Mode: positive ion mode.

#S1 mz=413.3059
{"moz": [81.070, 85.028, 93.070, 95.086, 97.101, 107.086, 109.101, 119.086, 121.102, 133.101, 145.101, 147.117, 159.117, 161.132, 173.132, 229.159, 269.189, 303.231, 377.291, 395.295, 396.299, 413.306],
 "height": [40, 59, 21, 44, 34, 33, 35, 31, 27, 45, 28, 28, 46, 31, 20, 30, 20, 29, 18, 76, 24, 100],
 "label": ["C6H9+", "C4H5O2+", "C7H9+", "C7H11+", "C7H13+", "C8H11+", "C8H13+", "C9H11+", "C9H13+", "C10H13+", "C11H13+", "C11H15+", "C12H15+", "C12H17+", "C13H17+", "C16H21O+ loss of C11H20O2", "C19H25O+ loss of C8H16O2", "C20H31O2+ loss of C7H10O", "", "C27H39O2+ loss of H2O", "", "C27H41O3+ precursor"]}
ID: Ion formula C27H41O3+; adduct and structure open. Likely class: Steroids and steroid derivatives. RT 4.3 min.

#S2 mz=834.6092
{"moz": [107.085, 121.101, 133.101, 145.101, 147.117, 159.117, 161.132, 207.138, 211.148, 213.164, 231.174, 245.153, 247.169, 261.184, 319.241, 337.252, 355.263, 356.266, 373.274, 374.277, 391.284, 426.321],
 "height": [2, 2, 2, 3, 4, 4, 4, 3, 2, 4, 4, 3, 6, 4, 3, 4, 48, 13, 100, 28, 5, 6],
 "label": ["", "", "", "", "C11H15+", "C12H15+", "C12H17+", "", "", "", "", "", "C16H23O2+", "", "", "C24H33O+", "C24H35O2+", "", "C24H37O3+", "", "C24H39O4+", "C24H44NO5+"]}
ID: Ion formula C48H84NO10+; adduct and structure open. RT 4.4 min.

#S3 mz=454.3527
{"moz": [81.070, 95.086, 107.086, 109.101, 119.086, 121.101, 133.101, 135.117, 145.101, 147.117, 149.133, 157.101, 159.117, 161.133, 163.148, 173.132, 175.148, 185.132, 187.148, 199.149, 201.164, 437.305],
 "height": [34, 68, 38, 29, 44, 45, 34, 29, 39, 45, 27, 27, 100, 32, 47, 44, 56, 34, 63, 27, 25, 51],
 "label": ["C6H9+", "C7H11+", "C8H11+", "C8H13+", "C9H11+", "C9H13+", "C10H13+", "C10H15+", "C11H13+", "C11H15+", "C11H17+", "C12H13+", "C12H15+", "C12H17+", "C12H19+", "C13H17+", "C13H19+", "C14H17+", "C14H19+", "C15H19+", "C15H21+", ""]}
ID: Ion formula probably C26H48NO5+. RT 4.4 min.

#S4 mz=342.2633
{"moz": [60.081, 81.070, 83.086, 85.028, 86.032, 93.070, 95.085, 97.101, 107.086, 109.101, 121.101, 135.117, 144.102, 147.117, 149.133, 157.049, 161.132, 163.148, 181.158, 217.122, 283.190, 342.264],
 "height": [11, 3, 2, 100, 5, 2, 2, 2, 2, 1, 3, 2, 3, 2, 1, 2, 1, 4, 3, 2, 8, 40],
 "label": ["C3H10N+", "", "", "C4H5O2+", "", "", "", "", "", "", "", "", "", "", "", "", "", "C12H19+ loss of C7H17NO4", "", "", "C16H27O4+ loss of C3H9N", "C19H36NO4+ precursor"]}
ID: [M+H]+ of CAR 12:1, C19H35NO4 (rule-based lipid annotation). RT 4.4 min.

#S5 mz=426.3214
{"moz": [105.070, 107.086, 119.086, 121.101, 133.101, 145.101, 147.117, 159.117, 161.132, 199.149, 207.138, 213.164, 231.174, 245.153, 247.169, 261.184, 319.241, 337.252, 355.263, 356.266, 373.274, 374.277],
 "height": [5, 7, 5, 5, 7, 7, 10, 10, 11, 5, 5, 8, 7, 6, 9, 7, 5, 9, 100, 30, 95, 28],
 "label": ["C8H9+", "C8H11+", "C9H11+", "C9H13+", "C10H13+", "C11H13+", "C11H15+", "C12H15+", "C12H17+", "C15H19+", "", "C16H21+", "", "", "", "", "", "C24H33O+ loss of H11NO4", "C24H35O2+ loss of H9NO3", "", "C24H37O3+ loss of 2 H2O + NH3", ""]}
ID: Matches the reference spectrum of cholic acid. Formula C24H40O5, ion [M+NH4]+, structure CC(CCC(=O)O)C1CCC2C3C(O)CC4CC(O)CCC4(C)C3CC(O)C12C. Compound class: Lipids and lipid-like molecules / Steroids and steroid derivatives. RT 4.4 min.

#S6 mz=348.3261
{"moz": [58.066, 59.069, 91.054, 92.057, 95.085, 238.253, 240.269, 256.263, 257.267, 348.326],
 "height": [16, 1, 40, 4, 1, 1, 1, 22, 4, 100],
 "label": ["C3H8N+", "", "C7H7+", "", "", "", "", "C16H34NO+ loss of C7H8", "", "C23H42NO+ precursor"]}
ID: Ion formula C23H42NO+; adduct and structure open. Likely class: Benzene and substituted derivatives. RT 4.4 min.

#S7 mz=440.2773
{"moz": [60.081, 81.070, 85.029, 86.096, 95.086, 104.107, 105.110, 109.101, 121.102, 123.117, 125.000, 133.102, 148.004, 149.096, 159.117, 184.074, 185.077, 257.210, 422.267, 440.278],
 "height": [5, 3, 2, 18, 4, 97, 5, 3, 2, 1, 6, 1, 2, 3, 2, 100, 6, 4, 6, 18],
 "label": ["C3H10N+", "", "", "C5H12N+", "", "C5H14NO+", "", "", "", "", "C2H6O4P+", "", "", "", "", "C5H15NO4P+", "", "", "C20H41NO6P+ loss of H2O", "C20H43NO7P+ precursor"]}
ID: LPC 12:0, C20H42NO7P, [M+H]+; lysophosphatidylcholine by its class-specific fragments. RT 4.5 min.

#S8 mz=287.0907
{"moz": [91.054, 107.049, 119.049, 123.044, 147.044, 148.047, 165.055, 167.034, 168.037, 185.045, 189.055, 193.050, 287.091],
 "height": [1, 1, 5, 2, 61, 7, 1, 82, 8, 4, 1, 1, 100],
 "label": ["C7H7+ benzyl/tropylium", "C7H7O+ loss of C9H8O4", "C8H7O+ loss of C8H8O4", "C7H7O2+ loss of C9H8O3", "C9H7O2+ loss of C7H8O3", "", "C9H9O3+ loss of C7H6O2", "C8H7O4+ loss of C8H8O", "", "", "", "", "C16H15O5+ precursor"]}
ID: [M+H]+, C16H14O5, c12cc(OC)cc(O)c1C(=O)CC(c1ccc(O)cc1)O2, Sakuranetin [level 2]. RT 4.5 min.

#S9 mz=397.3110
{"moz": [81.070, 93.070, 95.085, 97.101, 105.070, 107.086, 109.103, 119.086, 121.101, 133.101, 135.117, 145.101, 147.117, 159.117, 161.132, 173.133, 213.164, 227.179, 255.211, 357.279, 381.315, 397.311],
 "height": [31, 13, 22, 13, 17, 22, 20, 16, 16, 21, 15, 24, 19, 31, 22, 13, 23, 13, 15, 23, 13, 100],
 "label": ["C6H9+", "C7H9+", "C7H11+", "C7H13+", "C8H9+", "C8H11+", "", "C9H11+", "C9H13+", "C10H13+", "C10H15+", "C11H13+", "C11H15+", "C12H15+", "C12H17+", "C13H17+", "C16H21+ loss of C11H20O2", "C17H23+ loss of C10H18O2", "C19H27+ loss of C8H14O2", "C24H37O2+ loss of C3H4", "", "C27H41O2+ precursor"]}
ID: Ion formula C27H41O2+; adduct and structure open. Likely class: Steroids and steroid derivatives. RT 4.5 min.

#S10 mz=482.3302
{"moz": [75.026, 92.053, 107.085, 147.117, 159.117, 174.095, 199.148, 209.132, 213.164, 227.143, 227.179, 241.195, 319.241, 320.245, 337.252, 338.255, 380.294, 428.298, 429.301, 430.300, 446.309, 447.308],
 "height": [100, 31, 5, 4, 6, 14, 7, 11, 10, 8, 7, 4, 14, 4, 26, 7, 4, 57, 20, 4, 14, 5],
 "label": ["C3H7S+", "C3H10NS+", "C8H11+", "C11H15+", "C12H15+", "C8H16NOS+", "C15H19+", "C16H17+", "C16H21+", "C16H19O+", "C17H23+", "", "C24H31+ loss of C3H17NO4S", "", "C24H33O+ loss of C3H15NO3S", "", "C26H38NO+ loss of CH10O3S", "C27H42NOS+ loss of 3 H2O", "", "C23H44NO4S+ loss of C4H4", "C27H44NO2S+ loss of 2 H2O", ""]}
ID: C27H48NO4S+; most likely C27H47NO4S as [M+H]+. No structure assigned. Likely class: Steroids and steroid derivatives. RT 4.5 min.
Candidates for C27H47NO4S [M+H]+, with the chance of each: 45% CSCCNC(=O)CCC(C)C1CCC2C3C(O)CC4CC(O)CCC4(C)C3CC(O)C12C; 14% CSCCNC(=O)CCC(C)C1CCC2C3C(O)C(O)C4CC(O)CCC4(C)C3CCC12C; 3% CSCCNC(=O)CCC(C)C1C(O)CC2C3C(O)CC4CC(O)CCC4(C)C3CCC21C (in silico); 38% other

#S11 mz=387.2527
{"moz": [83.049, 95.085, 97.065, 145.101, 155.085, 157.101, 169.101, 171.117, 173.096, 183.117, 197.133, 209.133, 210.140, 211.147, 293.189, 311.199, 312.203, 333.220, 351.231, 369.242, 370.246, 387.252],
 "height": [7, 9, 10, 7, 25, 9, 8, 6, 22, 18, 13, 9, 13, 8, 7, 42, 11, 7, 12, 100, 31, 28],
 "label": ["C5H7O+", "C7H11+", "C6H9O+", "C11H13+", "C12H11+", "C12H13+", "C13H13+", "C13H15+", "C12H13O+", "C14H15+", "C15H17+ loss of C9H18O4", "C16H17+ loss of C8H18O4", "C16H18+•", "C16H19+ loss of C8H16O4", "C21H25O+ loss of C3H10O3", "C21H27O2+ loss of C3H8O2", "", "C24H29O+ loss of 3 H2O", "C24H31O2+ loss of 2 H2O", "C24H33O3+ loss of H2O", "", "C24H35O4+ precursor"]}
ID: Ion formula C24H35O4+; adduct and structure open. Likely class: Steroids and steroid derivatives. RT 4.5 min.
Candidates, with the chance of each: 30% 12alpha-hydroxy-3-oxochola-4,6-dien-24-oate, CC(CCC(=O)O)C1CCC2C3C=CC4=CC(=O)CCC4(C)C3CC(O)C12C as [M+H]+; 5% 7alpha,12alpha-dihydroxy-3-oxochol-4-en-24-oate, CC(CCC(=O)O)C1CCC2C3C(O)CC4=CC(=O)CCC4(C)C3CC(O)C12C as [M+H-H2O]+; 65% other

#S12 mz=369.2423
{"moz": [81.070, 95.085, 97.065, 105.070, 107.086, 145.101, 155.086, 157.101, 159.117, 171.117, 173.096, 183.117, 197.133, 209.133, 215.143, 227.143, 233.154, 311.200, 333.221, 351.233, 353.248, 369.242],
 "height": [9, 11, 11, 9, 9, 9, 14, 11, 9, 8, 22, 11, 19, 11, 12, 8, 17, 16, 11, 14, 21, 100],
 "label": ["C6H9+", "C7H11+", "C6H9O+", "C8H9+", "C8H11+", "C11H13+", "C12H11+", "C12H13+", "C12H15+", "C13H15+ loss of C11H18O3", "C12H13O+ loss of C12H20O2", "C14H15+ loss of C10H18O3", "C15H17+ loss of C9H16O3", "C16H17+ loss of C8H16O3", "C15H19O+ loss of C9H14O2", "C16H19O+ loss of C8H14O2", "C15H21O2+ loss of C9H12O", "C21H27O2+ loss of C3H6O", "C24H29O+ loss of 2 H2O", "C24H31O2+ loss of H2O", "", "C24H33O3+ precursor"]}
ID: Ion formula C24H33O3+; adduct and structure open. Likely class: Steroids and steroid derivatives. RT 4.6 min.

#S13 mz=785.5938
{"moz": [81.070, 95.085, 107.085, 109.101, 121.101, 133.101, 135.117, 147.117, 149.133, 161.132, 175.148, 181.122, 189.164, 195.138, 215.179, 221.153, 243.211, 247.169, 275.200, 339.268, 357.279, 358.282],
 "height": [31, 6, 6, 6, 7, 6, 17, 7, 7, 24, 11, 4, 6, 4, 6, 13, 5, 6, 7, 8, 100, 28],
 "label": ["C6H9+", "C7H11+", "C8H11+", "C8H13+", "C9H13+", "C10H13+", "C10H15+", "C11H15+", "C11H17+", "C12H17+", "C13H19+", "C11H17O2+", "C14H21+", "C12H19O2+", "C16H23+", "C14H21O2+", "C18H27+", "C16H23O2+", "C18H27O2+", "C24H35O+", "C24H37O2+", ""]}
ID: Ion formula C48H81O8+; adduct and structure open. Likely class: Steroids and steroid derivatives. RT 4.6 min.
Candidates for C24H40O4 [2M+H]+, with the chance of each: 30% Hyodeoxycholic acid, CC(CCC(=O)O)C1CCC2C3CC(O)C4CC(O)CCC4(C)C3CCC12C; 12% ChenoDeoxyCholic acid, CC(CCC(=O)O)C1CCC2C3C(O)CC4CC(O)CCC4(C)C3CCC12C; 4% CC(CCC(=O)O)C1CCC2C3CCC4CC(O)CCC4(C)C3C(O)CC12C; 54% other

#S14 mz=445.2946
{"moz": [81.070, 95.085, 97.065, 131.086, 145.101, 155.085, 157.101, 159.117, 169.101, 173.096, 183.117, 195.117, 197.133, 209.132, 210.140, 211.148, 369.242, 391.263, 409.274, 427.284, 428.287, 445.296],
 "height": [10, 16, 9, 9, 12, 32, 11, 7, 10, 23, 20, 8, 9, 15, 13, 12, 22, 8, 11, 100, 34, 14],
 "label": ["C6H9+", "C7H11+", "C6H9O+", "C10H11+", "C11H13+", "C12H11+", "C12H13+", "C12H15+", "C13H13+", "C12H13O+", "C14H15+", "C15H15+", "C15H17+", "C16H17+", "C16H18+•", "C16H19+", "C24H33O3+ loss of C3H8O2", "C27H35O2+ loss of 3 H2O", "C27H37O3+ loss of 2 H2O", "C27H39O4+ loss of H2O", "", "C27H41O5+ precursor"]}
ID: Ion formula C27H41O5+; adduct and structure open. Likely class: Steroids and steroid derivatives. RT 4.6 min.

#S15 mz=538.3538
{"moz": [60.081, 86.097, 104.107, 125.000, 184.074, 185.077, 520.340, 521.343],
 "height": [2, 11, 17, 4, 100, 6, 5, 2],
 "label": ["", "C5H12N+", "C5H14NO+", "", "C5H15NO4P+", "", "C26H51NO7P+ loss of H2O", ""]}
ID: [M+H]+ of LPC 18:1;O, C26H52NO8P. RT 4.6 min.

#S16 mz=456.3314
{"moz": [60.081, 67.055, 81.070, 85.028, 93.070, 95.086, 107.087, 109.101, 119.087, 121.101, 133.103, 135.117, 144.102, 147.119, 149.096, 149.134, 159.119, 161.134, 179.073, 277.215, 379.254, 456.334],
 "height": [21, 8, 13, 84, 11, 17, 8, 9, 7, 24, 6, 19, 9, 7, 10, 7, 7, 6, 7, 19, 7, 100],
 "label": ["C3H10N+", "C5H7+", "C6H9+", "C4H5O2+", "C7H9+", "C7H11+", "", "C8H13+", "", "C9H13+", "", "C10H15+", "C7H14NO2+", "", "C10H13O+", "", "", "", "", "C18H29O2+ loss of C7H17NO4", "", "C25H46NO6+ precursor"]}
ID: Lipid: CAR 18:2;O2 (C25H45NO6, [M+H]+). RT 4.6 min.

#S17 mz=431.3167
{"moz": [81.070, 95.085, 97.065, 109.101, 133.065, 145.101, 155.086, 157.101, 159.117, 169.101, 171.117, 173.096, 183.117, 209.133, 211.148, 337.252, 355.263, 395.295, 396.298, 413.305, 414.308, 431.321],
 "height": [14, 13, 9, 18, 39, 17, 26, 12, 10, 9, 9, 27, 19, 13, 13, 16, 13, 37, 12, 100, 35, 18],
 "label": ["C6H9+", "C7H11+", "C6H9O+", "C8H13+", "C9H9O+", "C11H13+", "C12H11+", "C12H13+", "C12H15+", "C13H13+", "C13H15+", "C12H13O+", "C14H15+", "C16H17+", "C16H19+", "C24H33O+ loss of C3H10O3", "C24H35O2+ loss of C3H8O2", "C27H39O2+ loss of 2 H2O", "", "C27H41O3+ loss of H2O", "", ""]}
ID: Ion formula C27H43O4+; adduct and structure open. RT 4.7 min.

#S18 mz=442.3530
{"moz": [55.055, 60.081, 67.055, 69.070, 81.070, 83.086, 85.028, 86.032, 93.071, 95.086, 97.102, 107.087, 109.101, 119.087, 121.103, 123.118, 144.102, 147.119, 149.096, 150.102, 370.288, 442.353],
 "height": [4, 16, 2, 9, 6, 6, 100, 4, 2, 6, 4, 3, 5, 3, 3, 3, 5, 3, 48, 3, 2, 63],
 "label": ["", "C3H10N+", "", "C5H9+", "C6H9+", "C6H11+", "C4H5O2+", "", "", "C7H11+", "", "", "C8H13+", "", "", "", "C7H14NO2+", "", "C10H13O+", "", "", "C25H48NO5+ precursor"]}
ID: acylcarnitine; CAR 18:1;O; C25H47NO5; [M+H]+. RT 4.7 min.

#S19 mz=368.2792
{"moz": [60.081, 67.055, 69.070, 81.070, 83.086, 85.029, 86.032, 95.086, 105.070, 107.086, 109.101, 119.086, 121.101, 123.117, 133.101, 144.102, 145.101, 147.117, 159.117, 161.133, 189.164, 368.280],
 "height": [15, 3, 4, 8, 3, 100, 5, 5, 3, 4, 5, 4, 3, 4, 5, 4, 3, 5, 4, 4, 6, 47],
 "label": ["C3H10N+", "", "C5H9+", "C6H9+", "", "C4H5O2+", "", "C7H11+", "", "C8H11+", "C8H13+", "C9H11+", "", "", "C10H13+", "", "", "C11H15+", "C12H15+", "", "C14H21+ loss of C7H17NO4", "C21H38NO4+ precursor"]}
ID: Ion formula C21H38NO4+; adduct and structure open. Likely class: Fatty Acyls. RT 4.7 min.

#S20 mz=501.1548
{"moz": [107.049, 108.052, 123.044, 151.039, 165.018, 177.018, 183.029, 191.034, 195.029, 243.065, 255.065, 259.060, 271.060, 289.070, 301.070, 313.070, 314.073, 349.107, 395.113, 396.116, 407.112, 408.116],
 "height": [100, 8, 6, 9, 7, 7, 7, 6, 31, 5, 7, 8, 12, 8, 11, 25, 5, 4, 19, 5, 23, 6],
 "label": ["C7H7O+", "", "C7H7O2+", "C8H7O3+", "C8H5O4+", "C9H5O4+", "C8H7O5+", "C10H7O4+", "C9H7O5+", "C14H11O4+", "C15H11O4+", "C14H11O5+", "C15H11O5+", "C15H13O6+", "C16H13O6+", "C17H13O6+ loss of C12H12O2", "", "C21H17O5+ loss of C8H8O3", "C22H19O7+ loss of C7H6O", "", "C23H19O7+ loss of C6H6O", ""]}
ID: C29H25O8+; most likely C29H24O8 as [M+H]+. No structure assigned. Likely class: Diarylheptanoids. RT 4.7 min.
Candidates for C29H24O8 [M+H]+, with the chance of each: 13% gericudranin D, O=C1c2c(O)c(Cc3ccc(O)cc3)c(O)c(Cc3ccc(O)cc3)c2OC(c2ccc(O)cc2)C1O; 87% other

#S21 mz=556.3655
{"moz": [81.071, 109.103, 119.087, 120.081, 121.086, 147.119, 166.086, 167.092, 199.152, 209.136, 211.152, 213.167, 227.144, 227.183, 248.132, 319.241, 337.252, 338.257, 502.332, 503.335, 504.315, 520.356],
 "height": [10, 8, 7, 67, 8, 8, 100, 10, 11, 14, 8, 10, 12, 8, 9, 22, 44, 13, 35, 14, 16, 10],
 "label": ["", "", "", "C8H10N+", "", "", "C9H12NO2+", "", "", "", "", "", "C16H19O+", "", "", "C24H31+", "C24H33O+", "", "C33H44NO3+ loss of 3 H2O", "", "", ""]}
ID: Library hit: Phe-CA; C33H49NO6; [M+H]+; CC(CCC(=O)NC(Cc1ccccc1)C(=O)O)C1CCC2C3C(O)CC4CC(O)CCC4(C)C3CC(O)C12C. Could also be Phe-gMCA (CC(CCC(=O)NC(Cc1ccccc1)C(=O)O)C1CCC2C3C(O)C(O)C4CC(O)CCC4(C)C3CCC12C). RT 4.7 min.

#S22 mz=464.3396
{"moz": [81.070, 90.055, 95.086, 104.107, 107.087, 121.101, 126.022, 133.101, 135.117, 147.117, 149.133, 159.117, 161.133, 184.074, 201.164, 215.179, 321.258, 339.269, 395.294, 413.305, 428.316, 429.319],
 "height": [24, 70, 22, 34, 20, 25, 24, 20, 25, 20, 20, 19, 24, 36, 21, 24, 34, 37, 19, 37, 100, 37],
 "label": ["C6H9+", "C3H8NO2+", "C7H11+", "C5H14NO+", "", "C9H13+", "", "C10H13+", "C10H15+", "C11H15+", "C11H17+", "C12H15+", "C12H17+", "C9H12O4+•", "C15H21+", "C16H23+", "C24H33+ loss of C3H13NO5", "C24H35O+ loss of C3H11NO4", "", "", "C27H42NO3+ loss of 2 H2O", ""]}
ID: Putatively Alanine conjugated chenodeoxycholic acid (C27H45NO5, [M+H]+): CC(NC(=O)CCC(C)C1CCC2C3C(O)CC4CC(O)CCC4(C)C3CCC12C)C(=O)O. RT 4.7 min.

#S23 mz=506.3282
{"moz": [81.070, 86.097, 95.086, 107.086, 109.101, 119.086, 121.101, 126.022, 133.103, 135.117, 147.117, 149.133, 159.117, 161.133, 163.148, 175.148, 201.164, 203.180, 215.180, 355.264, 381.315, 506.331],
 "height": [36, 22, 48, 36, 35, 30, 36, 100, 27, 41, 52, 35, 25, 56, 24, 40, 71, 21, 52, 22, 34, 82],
 "label": ["C6H9+", "C5H12N+", "C7H11+", "C8H11+", "C8H13+", "C9H11+", "C9H13+", "C2H8NO3S+", "", "C10H15+", "C11H15+", "C11H17+", "C12H15+", "C12H17+", "C12H19+", "C13H19+", "C15H21+", "C15H23+", "C16H23+", "C24H35O2+ loss of C5H13NO2S", "C27H41O+ loss of C2H7NO3S", "C29H48NO4S+ precursor"]}
ID: Ion formula C29H48NO4S+; adduct and structure open. Likely class: Steroids and steroid derivatives. RT 4.7 min.

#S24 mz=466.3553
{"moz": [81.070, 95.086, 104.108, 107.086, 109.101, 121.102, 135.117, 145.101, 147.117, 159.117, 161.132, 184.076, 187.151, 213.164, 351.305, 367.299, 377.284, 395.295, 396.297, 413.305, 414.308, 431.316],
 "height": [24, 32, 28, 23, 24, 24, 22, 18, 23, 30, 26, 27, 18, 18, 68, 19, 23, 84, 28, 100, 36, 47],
 "label": ["C6H9+", "C7H11+", "", "C8H11+", "C8H13+", "C9H13+", "C10H15+", "C11H13+", "C11H15+", "C12H15+", "C12H17+", "C12H10NO+", "", "C16H21+", "C26H39+ loss of CH9NO5", "C26H39O+ loss of CH9NO4", "C27H37O+ loss of H11NO4", "C27H39O2+ loss of H9NO3", "", "C27H41O3+ loss of 2 H2O + NH3", "", "C27H43O4+ loss of H2O + NH3"]}
ID: Ion formula C27H48NO5+; adduct and structure open. Likely class: Steroids and steroid derivatives. RT 4.8 min.

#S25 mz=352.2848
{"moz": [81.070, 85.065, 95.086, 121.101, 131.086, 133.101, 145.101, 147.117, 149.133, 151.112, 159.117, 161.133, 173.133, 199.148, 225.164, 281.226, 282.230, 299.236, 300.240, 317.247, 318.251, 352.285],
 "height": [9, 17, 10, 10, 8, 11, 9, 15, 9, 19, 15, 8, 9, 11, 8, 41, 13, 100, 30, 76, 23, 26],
 "label": ["C6H9+", "C5H9O+", "C7H11+", "C9H13+", "C10H11+", "C10H13+", "C11H13+", "C11H15+", "C11H17+", "C10H15O+", "C12H15+ loss of C9H23NO3", "C12H17+ loss of C9H21NO3", "C13H17+ loss of C8H21NO3", "", "", "C21H29+ loss of H9NO3", "", "C21H31O+ loss of 2 H2O + NH3", "", "C21H33O2+ loss of H2O + NH3", "", "C21H38NO3+ precursor"]}
ID: C21H38NO3+; most likely C21H34O3 as [M+NH4]+. No structure assigned. Likely class: Steroids and steroid derivatives. RT 4.8 min.
Candidates for C21H34O3 [M+NH4]+, with the chance of each: 14% 5alpha-pregnan-3alpha,11beta-diol-20-one, CC(=O)C1CCC2C3CCC4CC(O)CCC4(C)C3C(O)CC12C; 10% CC(=O)C1CCC2C3CC(O)C4CC(O)CCC4(C)C3CCC12C; 4% 3alpha,12alpha-Dihydroxy-5beta-pregnan-20-one, CC(=O)C1CCC2C3CCC4CC(O)CCC4(C)C3CC(O)C12C; 4% CC(=O)C1(O)CCC2C3CCC4CC(O)CCC4(C)C3CCC21C; 68% other

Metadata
Sample origin: Mus musculus
Acquired on: Q-Exactive
Preparation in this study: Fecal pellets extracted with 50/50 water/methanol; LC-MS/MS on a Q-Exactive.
Extract: 50/50 water/methanol
Time: collection 8
Cage: 12
Dose: 4 weeks
Latitude and longitude as deposited: 32.84 N, 117.26 W
Material: feces
Medium: high-fat diet
Setting: On counter
Genotype: LDLR knockout
Treatment: room air control
Study: Mouse Fecal Metabolites
Accession: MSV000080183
